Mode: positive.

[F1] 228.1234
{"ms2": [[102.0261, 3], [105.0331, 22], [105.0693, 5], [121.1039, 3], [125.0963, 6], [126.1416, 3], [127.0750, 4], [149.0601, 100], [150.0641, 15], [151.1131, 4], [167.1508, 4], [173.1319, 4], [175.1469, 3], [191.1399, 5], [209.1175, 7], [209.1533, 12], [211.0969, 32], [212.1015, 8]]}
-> Likely formula C11H14O4 ([M+NH4]+, ion C11H18NO4+). Class: Benzene and substituted derivatives. Estimated probability 0.95. It comes off at 208 s.
Peaks:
- 211.0969 = C11H15O4+ loss of NH3
- 149.0601 = C9H9O2+ loss of C2H9NO2
- 127.0750 = C7H11O2+
- 125.0963 = C8H13O+
- 105.0693 = C8H9+
- 105.0331 = C7H5O+
Ranked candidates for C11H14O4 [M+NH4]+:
- 2-(2-Hydroxyethoxy)ethyl benzoate, O=C(OCCOCCO)c1ccccc1: 52%
- something else: 48%

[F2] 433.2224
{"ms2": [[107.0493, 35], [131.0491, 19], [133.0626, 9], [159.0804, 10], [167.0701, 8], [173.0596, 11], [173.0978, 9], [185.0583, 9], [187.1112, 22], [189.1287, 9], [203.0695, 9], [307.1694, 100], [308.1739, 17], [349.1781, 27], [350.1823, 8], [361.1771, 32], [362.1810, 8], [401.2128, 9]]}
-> Likely formula C24H32O7 ([M+H]+, ion C24H33O7+). Estimated probability 0.96. It comes off at 222 s.
Peaks:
- 349.1781 = C23H25O3+ loss of CH8O4
- 307.1694 = C21H23O2+
- 203.0695 = C12H11O3+
- 187.1112 = C13H15O+
- 173.0596 = C11H9O2+
- 167.0701 = C9H11O3+
- 159.0804 = C11H11O+
- 131.0491 = C9H7O+
- 107.0493 = C7H7O+

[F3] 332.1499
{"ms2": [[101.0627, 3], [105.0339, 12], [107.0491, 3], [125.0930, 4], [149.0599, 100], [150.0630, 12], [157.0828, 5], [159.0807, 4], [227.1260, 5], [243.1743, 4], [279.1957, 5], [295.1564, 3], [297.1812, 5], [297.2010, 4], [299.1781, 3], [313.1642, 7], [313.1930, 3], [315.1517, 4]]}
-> Composition C18H22NO5+; not identified further. Estimated probability 0.95. It comes off at 224 s.
Peaks:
- 149.0599 = C9H9O2+
- 105.0339 = C7H5O+

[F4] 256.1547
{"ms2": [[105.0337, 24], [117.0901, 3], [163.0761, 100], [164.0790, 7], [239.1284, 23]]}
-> Composition C13H22NO4+; not identified further. Class: Benzene and substituted derivatives. Estimated probability 1.00. It comes off at 245 s.
Peaks:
- 239.1284 = C13H19O4+ loss of NH3
- 163.0761 = C10H11O2+ loss of C3H11NO2
- 105.0337 = C7H5O+

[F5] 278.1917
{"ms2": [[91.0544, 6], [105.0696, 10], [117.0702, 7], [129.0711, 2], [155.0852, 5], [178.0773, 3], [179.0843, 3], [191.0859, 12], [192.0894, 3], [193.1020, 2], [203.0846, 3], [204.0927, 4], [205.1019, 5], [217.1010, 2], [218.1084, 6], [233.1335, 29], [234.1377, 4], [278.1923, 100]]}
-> Composition C20H24N+; not identified further. Class: Dibenzocycloheptenes. Estimated probability 1.00. It comes off at 249 s.
Peaks:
- 278.1923 = C20H24N+ (precursor)
- 233.1335 = C18H17+ loss of C2H7N
- 218.1084 = C17H14+•
- 205.1019 = C16H13+ loss of C4H11N
- 204.0927 = C16H12+•
- 193.1020 = C15H13+ loss of C5H11N
- 191.0859 = C15H11+ loss of C5H13N
- 155.0852 = C12H11+
- 117.0702 = C9H9+
- 105.0696 = C8H9+
- 91.0544 = C7H7+

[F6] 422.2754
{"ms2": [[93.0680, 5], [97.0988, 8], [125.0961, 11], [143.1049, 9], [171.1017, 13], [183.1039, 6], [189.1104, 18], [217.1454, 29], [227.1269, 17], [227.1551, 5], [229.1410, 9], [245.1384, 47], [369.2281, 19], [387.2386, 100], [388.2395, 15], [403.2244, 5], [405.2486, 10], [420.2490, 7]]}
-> Composition C20H40NO8+; not identified further. Class: Fatty Acyls. Estimated probability 1.00. It comes off at 257 s.
Peaks:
- 405.2486 = C20H37O8+ loss of NH3
- 387.2386 = C20H35O7+ loss of H2O + NH3
- 369.2281 = C20H33O6+ loss of 2 H2O + NH3
- 245.1384 = C12H21O5+
- 227.1269 = C12H19O4+
- 217.1454 = C14H19NO+•
- 171.1017 = C9H15O3+
- 125.0961 = C8H13O+

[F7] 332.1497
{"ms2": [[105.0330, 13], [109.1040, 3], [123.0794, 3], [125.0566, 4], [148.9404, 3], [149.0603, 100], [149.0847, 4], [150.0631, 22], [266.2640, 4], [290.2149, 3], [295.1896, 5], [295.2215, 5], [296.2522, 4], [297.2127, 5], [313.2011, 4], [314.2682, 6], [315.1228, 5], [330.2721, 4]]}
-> Composition C18H22NO5+; not identified further. Estimated probability 0.97. It comes off at 261 s.
Peaks:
- 315.1228 = C18H19O5+ loss of NH3
- 149.0603 = C9H9O2+
- 105.0330 = C7H5O+

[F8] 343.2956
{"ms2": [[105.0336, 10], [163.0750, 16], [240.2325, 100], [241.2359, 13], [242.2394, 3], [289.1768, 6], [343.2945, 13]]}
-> Composition C19H39N2O3+; not identified further. Class: Carboxylic acids and derivatives. Estimated probability 1.00. It comes off at 288 s.
Peaks:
- 343.2945 = C19H39N2O3+ (precursor)
- 240.2325 = C15H30NO+
- 163.0750 = C10H11O2+
- 105.0336 = C7H5O+

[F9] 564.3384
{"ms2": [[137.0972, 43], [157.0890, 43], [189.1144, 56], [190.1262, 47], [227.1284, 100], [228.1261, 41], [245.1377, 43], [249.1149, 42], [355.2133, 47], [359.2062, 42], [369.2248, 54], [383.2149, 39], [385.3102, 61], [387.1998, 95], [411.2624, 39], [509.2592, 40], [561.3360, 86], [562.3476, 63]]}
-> No confident match or formula. It comes off at 294 s.

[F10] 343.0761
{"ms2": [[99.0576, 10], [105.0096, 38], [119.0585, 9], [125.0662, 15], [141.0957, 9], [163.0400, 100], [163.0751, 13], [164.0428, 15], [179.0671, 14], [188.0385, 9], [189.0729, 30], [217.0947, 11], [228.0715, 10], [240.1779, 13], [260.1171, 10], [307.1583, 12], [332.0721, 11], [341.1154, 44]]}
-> No annotation. It comes off at 321 s.

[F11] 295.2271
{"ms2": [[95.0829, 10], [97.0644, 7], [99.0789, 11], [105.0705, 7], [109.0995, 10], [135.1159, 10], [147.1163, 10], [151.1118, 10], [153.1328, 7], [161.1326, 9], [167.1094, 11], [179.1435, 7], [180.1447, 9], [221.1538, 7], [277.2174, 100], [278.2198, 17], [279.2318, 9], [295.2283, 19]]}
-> Composition C18H31O3+; not identified further. Estimated probability 1.00. It comes off at 371 s.
Peaks:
- 295.2283 = C18H31O3+ (precursor)
- 277.2174 = C18H29O2+ loss of H2O
- 221.1538 = C14H21O2+ loss of C4H10O
- 179.1435 = C12H19O+
- 161.1326 = C12H17+
- 151.1118 = C10H15O+
- 147.1163 = C11H15+
- 135.1159 = C10H15+
- 105.0705 = C8H9+
- 97.0644 = C6H9O+

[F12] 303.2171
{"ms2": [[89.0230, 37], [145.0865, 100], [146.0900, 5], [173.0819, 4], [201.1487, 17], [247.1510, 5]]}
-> Likely formula C16H30O5 ([M+H]+, ion C16H31O5+). Class: Fatty Acyls. Estimated probability 0.97. It comes off at 407 s.
Peaks:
- 201.1487 = C11H21O3+
- 173.0819 = C8H13O4+
- 145.0865 = C7H13O3+
- 89.0230 = C3H5O3+
Ranked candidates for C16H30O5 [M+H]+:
- dibutyl 2-butoxybutanedioate, CCCCOC(=O)CC(OCCCC)C(=O)OCCCC: 50%
- bis(2-methylpropyl) 2-(2-methylpropoxy)butanedioate, CC(C)COC(=O)CC(OCC(C)C)C(=O)OCC(C)C: 15%
- something else: 35%

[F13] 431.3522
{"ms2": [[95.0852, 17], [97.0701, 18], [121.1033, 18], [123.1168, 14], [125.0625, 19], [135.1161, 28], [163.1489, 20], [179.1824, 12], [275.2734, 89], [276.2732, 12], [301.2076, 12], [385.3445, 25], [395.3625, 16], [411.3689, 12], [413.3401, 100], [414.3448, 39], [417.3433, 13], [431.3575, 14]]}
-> Composition C28H47O3+; not identified further. Estimated probability 0.98. It comes off at 485 s.
Peaks:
- 413.3401 = C28H45O2+ loss of H2O
- 385.3445 = C27H45O+ loss of CH2O2
- 275.2734 = C20H35+
- 163.1489 = C12H19+
- 135.1161 = C10H15+
- 123.1168 = C9H15+
- 95.0852 = C7H11+

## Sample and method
Organism: Homo sapiens
Mass spectrometer: maXis
Preparation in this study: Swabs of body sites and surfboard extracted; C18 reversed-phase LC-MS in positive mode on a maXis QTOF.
Study design: Skin and surface swab metabolomics of surfers sampled, covering body sites and the surfboard. The design compares body site and surfboard across volunteers.
Method: C18 reversed phase, positive mode, maXis
Material: skin swab: Naval
Project: Surferbiome Ireland
